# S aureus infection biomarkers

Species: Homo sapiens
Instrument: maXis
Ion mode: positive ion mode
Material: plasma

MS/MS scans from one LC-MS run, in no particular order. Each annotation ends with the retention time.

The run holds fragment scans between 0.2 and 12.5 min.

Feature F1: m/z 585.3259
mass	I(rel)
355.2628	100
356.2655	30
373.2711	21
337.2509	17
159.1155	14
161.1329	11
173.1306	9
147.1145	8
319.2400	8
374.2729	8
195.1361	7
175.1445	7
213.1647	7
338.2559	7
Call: The ion is C30H49O11+. Confidence 0.99. RT 4.5 min.
Assigned peaks: m/z 373.2711 C24H37O3+; m/z 355.2628 C24H35O2+; m/z 319.2400 C24H31+; m/z 195.1361 C12H19O2+; m/z 173.1306 C13H17+; m/z 159.1155 C12H15+
Structure candidates for C30H48O11 [M+H]+, most likely first: 0.08 hyocholate 6-O-(beta-glucuronate), CC(CCC(=O)O)C1CCC2C3C(O)C(OC4OC(C(=O)O)C(O)C(O)C4O)C4CC(O)CCC4(C)C3CCC12C; 0.06 CC(CCC(=O)O)C1CCC2C3C(OC4OC(C(=O)O)C(O)C(O)C4O)C(O)C4CC(O)CCC4(C)C3CCC12C; 0.86 something else

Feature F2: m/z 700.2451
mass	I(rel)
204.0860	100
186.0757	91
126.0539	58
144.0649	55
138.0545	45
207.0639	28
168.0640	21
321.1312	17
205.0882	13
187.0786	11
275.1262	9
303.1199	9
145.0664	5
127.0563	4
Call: The ion is C31H42NO17+. Confidence 0.94. RT 3.8 min.
Assigned peaks: m/z 321.1312 C17H21O6+; m/z 303.1199 C17H19O5+; m/z 275.1262 C16H19O4+; m/z 207.0639 C11H11O4+; m/z 204.0860 C8H14NO5+; m/z 186.0757 C8H12NO4+; m/z 168.0640 C8H10NO3+; m/z 144.0649 C6H10NO3+; m/z 138.0545 C7H8NO2+; m/z 126.0539 C6H8NO2+

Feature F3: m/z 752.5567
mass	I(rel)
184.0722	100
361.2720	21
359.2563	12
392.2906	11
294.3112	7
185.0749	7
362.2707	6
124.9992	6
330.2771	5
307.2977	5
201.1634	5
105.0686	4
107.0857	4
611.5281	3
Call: The ion is C43H79NO7P+. Confidence 0.92. RT 9.0 min.
Assigned peaks: m/z 361.2720 C23H37O3+; m/z 359.2563 C23H35O3+; m/z 330.2771 C22H36NO+; m/z 307.2977 C21H39O+; m/z 201.1634 C15H21+; m/z 184.0722 C5H15NO4P+; m/z 124.9992 C2H6O4P+; m/z 105.0686 C8H9+

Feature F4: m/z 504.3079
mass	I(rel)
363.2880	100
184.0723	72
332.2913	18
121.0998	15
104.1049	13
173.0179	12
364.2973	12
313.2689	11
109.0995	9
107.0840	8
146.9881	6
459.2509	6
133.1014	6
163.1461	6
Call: The ion is C25H47NO7P+. Class: Glycerophospholipids. Confidence 0.99. RT 6.5 min.
Assigned peaks: m/z 364.2973 C19H43NO3P+ (C6H4O4 lost); m/z 363.2880 C23H39O3+ (C2H8NO4P lost); m/z 332.2913 C22H38NO+ (C3H9O6P lost); m/z 184.0723 C5H15NO4P+; m/z 133.1014 C10H13+; m/z 121.0998 C9H13+; m/z 107.0840 C8H11+

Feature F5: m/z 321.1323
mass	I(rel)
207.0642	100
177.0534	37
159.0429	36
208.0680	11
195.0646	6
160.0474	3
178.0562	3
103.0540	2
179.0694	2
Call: Level 2: mycophenolic acid | C17H20O6 | [M+H]+ | COc1c(C)c2c(c(O)c1CC=C(C)CCC(=O)O)C(=O)OC2. RT 3.3 min.
Assigned peaks: m/z 207.0642 C11H11O4+ from *Cc1c(O)c2c(c(C)c1OC)COC2=O; m/z 195.0646 C10H11O4+ from *c1c(O)c2c(c(C)c1OC)COC2=O; m/z 179.0694 C10H11O3+ (C7H10O3 lost); m/z 177.0534 C10H9O3+ (C7H12O3 lost); m/z 159.0429 C10H7O2+ (C7H14O4 lost); m/z 103.0540 C8H7+

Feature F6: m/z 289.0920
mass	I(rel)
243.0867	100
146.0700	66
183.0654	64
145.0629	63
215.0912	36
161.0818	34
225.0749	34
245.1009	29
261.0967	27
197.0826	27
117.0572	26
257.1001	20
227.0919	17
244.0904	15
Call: Ion C13H13N4O4+, likely [M+H]+ of C13H12N4O4; structure open. Confidence 0.93. RT 2.7 min.
Assigned peaks: m/z 261.0967 C12H13N4O3+ (CO lost); m/z 245.1009 C12H13N4O2+ (CO2 lost); m/z 243.0867 C12H11N4O2+ (CH2O2 lost); m/z 227.0919 C12H11N4O+ (CH2O3 lost); m/z 225.0749 C12H9N4O+ (CH2O2 + H2O lost); m/z 215.0912 C11H11N4O+ (C2H2O3 lost); m/z 183.0654 C10H7N4+ (C3H6O4 lost); m/z 161.0818 C8H9N4+ (C5H4O4 lost); m/z 146.0700 C8H8N3+ (C5H5NO4 lost); m/z 145.0629 C8H7N3+•; m/z 117.0572 C8H7N+•
Structure candidates for C13H12N4O4 [M+H]+, most likely first: 0.50 2-(phthalazin-1-ylhydrazinylidene)pentanedioic acid, O=C(O)CCC(=NNc1nncc2ccccc12)C(=O)O; 0.50 something else

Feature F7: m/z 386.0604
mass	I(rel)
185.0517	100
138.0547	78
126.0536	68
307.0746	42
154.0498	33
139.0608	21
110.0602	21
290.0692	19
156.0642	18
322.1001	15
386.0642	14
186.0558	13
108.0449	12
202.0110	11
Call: Ion C15H14F2N3O5S+, likely [M+H]+ of C15H13F2N3O5S; structure open. Confidence 0.93. RT 3.5 min.
Assigned peaks: m/z 307.0746 C14H11F2N3O3+•; m/z 202.0110 C11H5FNS+ (C4H9FN2O5 lost); m/z 185.0517 C8H7F2N2O+; m/z 126.0536 C6H8NO2+; m/z 108.0449 C3H7FNO2+
Structure candidates for C15H13F2N3O5S [M+H]+, most likely first: 0.18 COc1c(CS(=O)(=O)c2nc3ccc(OC(F)F)cc3[nH]2)[nH]ccc1=O (in silico); 0.82 something else

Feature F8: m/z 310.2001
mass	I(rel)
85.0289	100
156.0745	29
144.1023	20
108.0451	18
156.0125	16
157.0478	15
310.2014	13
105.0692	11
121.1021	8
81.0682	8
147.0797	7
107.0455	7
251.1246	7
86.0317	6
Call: acylcarnitine; CAR 10:3; C17H27NO4; [M+H]+. RT 3.9 min.
Assigned peaks: m/z 310.2014 C17H28NO4+ precursor; m/z 157.0478 C7H9O4+ (C10H19N lost); m/z 147.0797 C10H11O+ (C7H17NO3 lost); m/z 105.0692 C8H9+; m/z 85.0289 C4H5O2+

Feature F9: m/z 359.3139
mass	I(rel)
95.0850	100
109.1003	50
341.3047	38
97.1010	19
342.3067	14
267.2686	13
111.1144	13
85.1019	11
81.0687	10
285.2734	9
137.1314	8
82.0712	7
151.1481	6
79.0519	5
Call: Level 3: C21H42O4 | [M+H]+ | MG 18:0 or isomer. RT 8.4 min.
Assigned peaks: m/z 341.3047 C21H41O3+ (H2O lost); m/z 151.1481 C11H19+; m/z 137.1314 C10H17+; m/z 109.1003 C8H13+; m/z 97.1010 C7H13+; m/z 95.0850 C7H11+; m/z 81.0687 C6H9+

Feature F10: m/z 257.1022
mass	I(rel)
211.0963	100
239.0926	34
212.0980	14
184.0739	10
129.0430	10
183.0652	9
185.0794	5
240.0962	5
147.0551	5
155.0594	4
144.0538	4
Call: Ion C13H13N4O2+, likely [M+H]+ of C13H12N4O2; structure open. Confidence 0.92. RT 3.3 min.
Assigned peaks: m/z 239.0926 C13H11N4O+ (H2O lost); m/z 211.0963 C12H11N4+ (CH2O2 lost); m/z 184.0739 C12H10NO+ (CH3N3O lost); m/z 183.0652 C10H7N4+ (C3H6O2 lost); m/z 155.0594 C10H7N2+ (C3H6N2O2 lost); m/z 147.0551 C8H7N2O+ (C5H6N2O lost); m/z 129.0430 C8H5N2+ (C5H8N2O2 lost)

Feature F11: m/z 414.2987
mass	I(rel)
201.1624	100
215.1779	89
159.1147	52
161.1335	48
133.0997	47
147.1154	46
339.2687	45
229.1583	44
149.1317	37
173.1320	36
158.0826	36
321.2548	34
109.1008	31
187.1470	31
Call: The ion is C26H40NO3+. Class: Steroids and steroid derivatives. May be an in-source fragment. Confidence 1.00. RT 4.8 min.
Assigned peaks: m/z 321.2548 C24H33+ (C2H7NO3 lost); m/z 229.1583 C16H21O+ (C10H19NO2 lost); m/z 215.1779 C16H23+ (C10H17NO3 lost); m/z 201.1624 C15H21+; m/z 187.1470 C14H19+; m/z 173.1320 C13H17+; m/z 149.1317 C11H17+; m/z 147.1154 C11H15+; m/z 133.0997 C10H13+; m/z 109.1008 C8H13+

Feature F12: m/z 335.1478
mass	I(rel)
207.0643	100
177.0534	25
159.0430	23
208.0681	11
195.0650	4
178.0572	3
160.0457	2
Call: C18H22O6, [M+H]+: COC(=O)CCC(C)=CCc1c(O)c2c(c(C)c1OC)COC2=O or an isomer (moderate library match). RT 4.3 min.
Assigned peaks: m/z 207.0643 C11H11O4+ (C7H12O2 lost); m/z 195.0650 C10H11O4+ (C8H12O2 lost); m/z 177.0534 C10H9O3+ (C8H14O3 lost); m/z 159.0430 C10H7O2+ (C8H16O4 lost)

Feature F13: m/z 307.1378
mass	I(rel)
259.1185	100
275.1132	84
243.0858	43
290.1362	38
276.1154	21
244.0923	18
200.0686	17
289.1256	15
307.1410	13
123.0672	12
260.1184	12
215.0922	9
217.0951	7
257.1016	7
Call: Ion C14H19N4O4+, likely [M+H]+ of C14H18N4O4; structure open. Class: Phenol ethers. Confidence 0.93. RT 2.7 min.
Assigned peaks: m/z 307.1410 C14H19N4O4+ precursor; m/z 290.1362 C14H18N4O3+•; m/z 275.1132 C13H15N4O3+ (CH4O lost); m/z 259.1185 C13H15N4O2+ (CH4O2 lost); m/z 257.1016 C13H13N4O2+ (CH6O2 lost); m/z 243.0858 C12H11N4O2+ (C2H8O2 lost); m/z 217.0951 C12H13N2O2+ (C2H6N2O2 lost); m/z 215.0922 C11H11N4O+ (C3H8O3 lost); m/z 200.0686 C12H10NO2+ (C2H9N3O2 lost); m/z 123.0672 C7H9NO+•
Structure candidates for C14H18N4O4 [M+H]+, most likely first: 0.30 COc1cc(Cc2cnc(=N)n(O)c2N)cc(OC)c1OC; 0.10 COc1cc(Cc2cn(O)c(=N)nc2N)cc(OC)c1OC; 0.05 COc1cc(Cc2cnc(N)nc2NO)cc(OC)c1OC; 0.05 COc1cc(OC)c(OC)cc1Cc1cnc(=N)n(O)c1N (in silico); 0.04 COc1ccc(Cc2cnc(=N)n(O)c2N)c(OC)c1OC; 0.46 something else

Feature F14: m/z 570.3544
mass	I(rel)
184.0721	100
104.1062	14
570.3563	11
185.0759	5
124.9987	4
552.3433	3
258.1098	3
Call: [M+H]+ of LPC 22:5, C30H52NO7P (rule-based lipid annotation). RT 6.5 min.
Assigned peaks: m/z 570.3563 C30H53NO7P+ precursor; m/z 184.0721 C5H15NO4P+; m/z 104.1062 C5H14NO+

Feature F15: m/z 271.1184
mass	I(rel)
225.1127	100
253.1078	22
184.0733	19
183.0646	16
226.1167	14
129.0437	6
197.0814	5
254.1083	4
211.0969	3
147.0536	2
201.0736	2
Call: Ion C14H15N4O2+, likely [M+H]+ of C14H14N4O2; structure open. Confidence 0.99. RT 3.6 min.
Assigned peaks: m/z 253.1078 C14H13N4O+ (H2O lost); m/z 225.1127 C13H13N4+ (CH2O2 lost); m/z 197.0814 C11H9N4+ (C3H6O2 lost); m/z 184.0733 C10H8N4+•; m/z 183.0646 C10H7N4+ (C4H8O2 lost); m/z 129.0437 C8H5N2+ (C6H10N2O2 lost)

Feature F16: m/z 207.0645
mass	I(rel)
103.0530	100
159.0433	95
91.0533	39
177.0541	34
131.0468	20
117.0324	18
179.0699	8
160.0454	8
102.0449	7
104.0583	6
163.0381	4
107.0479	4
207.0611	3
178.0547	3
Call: The ion is C11H11O4+. Confidence 1.00. RT 3.8 min.
Assigned peaks: m/z 179.0699 C10H11O3+ (CO lost); m/z 177.0541 C10H9O3+ (CH2O lost); m/z 159.0433 C10H7O2+ (CH4O2 lost); m/z 117.0324 C8H5O+ (C3H6O3 lost); m/z 103.0530 C8H7+ (C3H4O4 lost); m/z 91.0533 C7H7+ (C4H4O4 lost)

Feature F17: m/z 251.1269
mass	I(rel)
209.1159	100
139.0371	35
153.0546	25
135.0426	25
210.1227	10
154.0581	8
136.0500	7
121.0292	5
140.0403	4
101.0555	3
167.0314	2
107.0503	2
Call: The ion is C14H19O4+. Another ion of the same compound would help confirm this. Confidence 0.90. RT 5.4 min.
Assigned peaks: m/z 209.1159 C12H17O3+ (C2H2O lost); m/z 153.0546 C8H9O3+ (C6H10O lost); m/z 135.0426 C8H7O2+ (C6H12O2 lost)

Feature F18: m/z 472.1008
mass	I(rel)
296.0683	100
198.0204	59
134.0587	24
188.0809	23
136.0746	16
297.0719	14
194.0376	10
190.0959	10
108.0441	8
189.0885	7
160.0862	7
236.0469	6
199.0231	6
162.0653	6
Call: Ion C18H22N3O10S+, likely [M+H]+ of C18H21N3O10S; structure open. Confidence 0.92. RT 3.1 min.
Assigned peaks: m/z 296.0683 C12H14N3O4S+ (C6H8O6 lost); m/z 198.0204 C8H8NO3S+; m/z 194.0376 C8H8N3OS+; m/z 190.0959 C10H12N3O+; m/z 188.0809 C10H10N3O+; m/z 162.0653 C8H8N3O+; m/z 160.0862 C9H10N3+; m/z 136.0746 C8H10NO+; m/z 134.0587 C8H8NO+; m/z 108.0441 C6H6NO+
Structure candidates for C18H21N3O10S [M+H]+, most likely first: 0.18 CC(=O)Nc1ccc(S(=O)(=O)N(c2cc(C)on2)C2OC(C(=O)O)C(O)C(O)C2O)cc1 (in silico); 0.03 CC(=O)Nc1ccc(S(=O)(=O)Nc2cc(CC3OC(C(=O)O)C(O)C(O)C3O)on2)cc1 (in silico); 0.79 something else

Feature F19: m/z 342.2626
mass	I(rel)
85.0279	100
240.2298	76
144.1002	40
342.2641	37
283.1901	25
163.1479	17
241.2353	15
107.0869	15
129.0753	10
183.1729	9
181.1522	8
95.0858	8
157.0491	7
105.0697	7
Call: Lipid: CAR 12:1 (C19H35NO4, [M+H]+). RT 5.2 min.
Assigned peaks: m/z 342.2641 C19H36NO4+ precursor; m/z 283.1901 C16H27O4+ (C3H9N lost); m/z 240.2298 C15H30NO+ (C4H6O3 lost); m/z 183.1729 C12H23O+ (C7H13NO3 lost); m/z 163.1479 C12H19+ (C7H17NO4 lost); m/z 157.0491 C7H9O4+ (C12H27N lost); m/z 144.1002 C7H14NO2+ (C12H22O2 lost); m/z 105.0697 C8H9+; m/z 95.0858 C7H11+; m/z 85.0279 C4H5O2+

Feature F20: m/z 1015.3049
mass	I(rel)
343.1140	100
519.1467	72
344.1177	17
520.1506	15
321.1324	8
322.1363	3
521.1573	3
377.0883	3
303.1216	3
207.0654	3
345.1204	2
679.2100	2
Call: The ion is C46H56NaO24+. Class: Organooxygen compounds. Confidence 1.00. RT 3.9 min.
Assigned peaks: m/z 321.1324 C17H21O6+

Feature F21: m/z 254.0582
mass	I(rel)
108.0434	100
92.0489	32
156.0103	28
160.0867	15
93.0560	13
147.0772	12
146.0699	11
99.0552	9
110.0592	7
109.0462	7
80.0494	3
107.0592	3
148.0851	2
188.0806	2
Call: Ion C10H12N3O3S+, likely [M+H]+ of C10H11N3O3S; structure open. Confidence 0.97. RT 3.1 min.
Assigned peaks: m/z 160.0867 C9H10N3+ (CH2O3S lost); m/z 156.0103 C6H6NO2S+ (C4H6N2O lost); m/z 146.0699 C8H8N3+ (C2H4O3S lost); m/z 110.0592 C6H8NO+ (C4H4N2O2S lost); m/z 108.0434 C6H6NO+ (C4H6N2O2S lost); m/z 99.0552 C4H7N2O+ (C6H5NO2S lost); m/z 93.0560 C6H7N+•; m/z 92.0489 C6H6N+ (C4H6N2O3S lost)

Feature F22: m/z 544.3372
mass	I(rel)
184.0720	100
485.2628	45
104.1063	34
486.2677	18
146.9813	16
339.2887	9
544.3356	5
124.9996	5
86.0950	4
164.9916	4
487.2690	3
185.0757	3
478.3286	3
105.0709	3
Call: The ion is C26H52NNaO7P+. Confidence 1.00. RT 6.8 min.
Assigned peaks: m/z 544.3356 C26H52NNaO7P+ precursor; m/z 485.2628 C23H43NaO7P+ (C3H9N lost); m/z 339.2887 C21H39O3+; m/z 146.9813 C2H5NaO4P+; m/z 104.1063 C5H14NO+

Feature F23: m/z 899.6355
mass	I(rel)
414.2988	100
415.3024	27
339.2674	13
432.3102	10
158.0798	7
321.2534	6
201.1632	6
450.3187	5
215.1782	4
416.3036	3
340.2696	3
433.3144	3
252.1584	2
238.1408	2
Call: The ion is C52H87N2O10+. Confidence 1.00. RT 4.8 min.
Assigned peaks: m/z 450.3187 C26H44NO5+; m/z 432.3102 C26H42NO4+; m/z 414.2988 C26H40NO3+; m/z 339.2674 C24H35O+; m/z 321.2534 C19H33N2O2+; m/z 201.1632 C15H21+; m/z 158.0798 C7H12NO3+
Structure candidates for C26H43NO5 [2M+H]+, most likely first: 0.30 glycodeoxycholic acid, CC(CCC(=O)NCC(=O)O)C1CCC2C3CCC4CC(O)CCC4(C)C3CC(O)C12C; 0.29 Glycoursodeoxycholic acid, CC(CCC(=O)NCC(=O)O)C1CCC2C3C(O)CC4CC(O)CCC4(C)C3CCC12C; 0.04 Glycohyodeoxycholic acid, CC(CCC(=O)NCC(=O)O)C1CCC2C3CC(O)C4CC(O)CCC4(C)C3CCC12C; 0.37 something else

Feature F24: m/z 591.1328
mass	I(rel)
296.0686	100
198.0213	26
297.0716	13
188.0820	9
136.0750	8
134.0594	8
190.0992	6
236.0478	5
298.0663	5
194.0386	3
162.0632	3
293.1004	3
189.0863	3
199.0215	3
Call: The ion is C24H27N6O8S2+. Another ion of the same compound would help confirm this. Confidence 0.93. RT 3.6 min.
Assigned peaks: m/z 198.0213 C8H8NO3S+; m/z 190.0992 C7H16N3OS+; m/z 136.0750 C8H10NO+; m/z 134.0594 C8H8NO+

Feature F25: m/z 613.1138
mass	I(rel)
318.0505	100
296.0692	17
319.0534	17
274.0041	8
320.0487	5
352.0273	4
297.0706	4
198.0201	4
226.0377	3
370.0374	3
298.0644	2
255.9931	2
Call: The ion is C24H26N6NaO8S2+. Confidence 0.95. RT 3.6 min.

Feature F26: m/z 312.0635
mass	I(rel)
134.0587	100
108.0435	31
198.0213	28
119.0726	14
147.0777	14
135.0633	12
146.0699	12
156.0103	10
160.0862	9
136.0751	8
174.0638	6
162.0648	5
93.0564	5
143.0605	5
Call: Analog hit: Acetyl-sulfamethoxazole | CC(=O)Nc1ccc(S(=O)(=O)Nc2cc(C)on2)cc1 | [M+H]+ | delta +15.9949 | +O. That gives C12H13N3O5S ([M+H]+). Probably an extra oxygen (hydroxylated or oxidized form); the site is not known. The formula is firmer than the structure. RT 2.7 min.
Assigned peaks: m/z 198.0213 C8H8NO3S+ (C4H6N2O2 lost); m/z 162.0648 C8H8N3O+ (C4H6O4S lost); m/z 160.0862 C9H10N3+ (C3H4O5S lost); m/z 156.0103 C6H6NO2S+ (C6H8N2O3 lost); m/z 147.0777 C8H9N3+•; m/z 146.0699 C8H8N3+ (C4H6O5S lost); m/z 136.0751 C8H10NO+ (C4H4N2O4S lost); m/z 134.0587 C8H8NO+ (C4H6N2O4S lost); m/z 108.0435 C6H6NO+

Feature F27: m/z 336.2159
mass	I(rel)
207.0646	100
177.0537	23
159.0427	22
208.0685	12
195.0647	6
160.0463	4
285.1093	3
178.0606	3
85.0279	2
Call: The ion is C19H30NO4+. Confidence 0.90. RT 4.3 min.
Assigned peaks: m/z 207.0646 C11H11O4+ (C8H19N lost); m/z 195.0647 C10H11O4+ (C9H19N lost); m/z 177.0537 C10H9O3+ (C9H21NO lost); m/z 159.0427 C10H7O2+ (C9H23NO2 lost)
Structure candidates for C19H26O4 [M+NH4]+, most likely first: 0.18 COc1c(C)c2c(c(O)c1CC=C(C)CCC(C)C)C(=O)OC2; 0.82 something else

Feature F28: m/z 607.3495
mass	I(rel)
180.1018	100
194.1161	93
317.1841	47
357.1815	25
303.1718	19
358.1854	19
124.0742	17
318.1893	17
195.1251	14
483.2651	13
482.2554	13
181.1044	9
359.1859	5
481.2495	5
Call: Ion C34H47N4O6+, likely [M+H]+ of C34H46N4O6; structure open. Confidence 0.96. RT 5.6 min.
Assigned peaks: m/z 482.2554 C31H34N2O3+•; m/z 358.1854 C20H26N2O4+•; m/z 317.1841 C18H25N2O3+; m/z 303.1718 C22H23O+; m/z 195.1251 C11H17NO2+•; m/z 194.1161 C11H16NO2+; m/z 180.1018 C10H14NO2+; m/z 124.0742 C7H10NO+

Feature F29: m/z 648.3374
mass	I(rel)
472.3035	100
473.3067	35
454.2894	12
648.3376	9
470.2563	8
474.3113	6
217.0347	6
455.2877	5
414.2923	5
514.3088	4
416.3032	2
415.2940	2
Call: Ion C32H51NNaO11+, likely [M+Na]+ of C32H51NO11; structure open. Confidence 0.94. RT 4.4 min.
Assigned peaks: m/z 648.3376 C32H51NNaO11+ precursor; m/z 472.3035 C28H42NO5+ (C4H9NaO6 lost); m/z 470.2563 C20H40NO11+ (C12H11Na lost); m/z 454.2894 C26H41NNaO4+ (C6H10O7 lost)
Structure candidates for C32H51NO11 [M+Na]+, most likely first: 0.14 Glycochenodeoxycholic acid 3-glucuronide, CC(CCC(=O)NCC(=O)O)C1CCC2C3C(O)CC4CC(OC5OC(C(=O)O)C(O)C(O)C5O)CCC4(C)C3CCC12C; 0.10 CC(CCC(=O)NCC(=O)O)C1CCC2C3CCC4CC(OC5OC(C(=O)O)C(O)C(O)C5O)CCC4(C)C3CC(O)C12C (in silico); 0.76 something else

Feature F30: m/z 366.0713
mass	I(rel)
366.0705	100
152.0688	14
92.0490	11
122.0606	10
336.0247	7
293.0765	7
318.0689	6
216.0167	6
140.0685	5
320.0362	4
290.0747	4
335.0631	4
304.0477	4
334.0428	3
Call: The ion is C16H14F2N3O3S+. Confidence 1.00. RT 3.7 min.
Assigned peaks: m/z 366.0705 C16H14F2N3O3S+ precursor; m/z 336.0247 C14H8F2N3O3S+ (C2H6 lost); m/z 334.0428 C15H10F2N3O2S+ (CH4O lost); m/z 293.0765 C14H13F2N3S+•; m/z 152.0688 C8H10NO2+; m/z 122.0606 C4H9FNO2+; m/z 92.0490 C6H6N+
Structure candidates for C16H15F2N3O4S [M+H-H2O]+, most likely first: 0.30 Pantoprazole, COc1ccnc(CS(=O)c2nc3cc(OC(F)F)ccc3[nH]2)c1OC; 0.70 something else

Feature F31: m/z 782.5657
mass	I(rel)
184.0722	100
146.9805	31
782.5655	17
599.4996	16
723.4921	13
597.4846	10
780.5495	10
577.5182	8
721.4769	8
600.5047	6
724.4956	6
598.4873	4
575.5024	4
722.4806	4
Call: The ion is C42H82NNaO8P+. Confidence 0.97. RT 8.2 min.
Assigned peaks: m/z 782.5655 C42H82NNaO8P+ precursor; m/z 723.4921 C39H73NaO8P+ (C3H9N lost); m/z 146.9805 C2H5NaO4P+
